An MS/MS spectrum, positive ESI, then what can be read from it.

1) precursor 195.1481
strong (>30%): 111.0915 [C6H11N2+ loss of C5H8O] 195.1489 [C11H19N2O+ precursor]
medium (5-30%): 69.0437 [C3H5N2+] 96.0675
weak (<5%): 129.0697
Result: The ion is C11H19N2O+. Estimated probability 0.98. Eluted at 5.2 min.

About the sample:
Source: Burkholderia
Acquired on: impact
Preparation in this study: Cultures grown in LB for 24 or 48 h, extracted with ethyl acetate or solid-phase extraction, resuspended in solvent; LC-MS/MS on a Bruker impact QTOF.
Medium: LB
Time: 48 h
Strain: Burkholderia cenocepacia K56-2
Extract: ethyl acetate
Title: Burkholderia trimethoprim LB
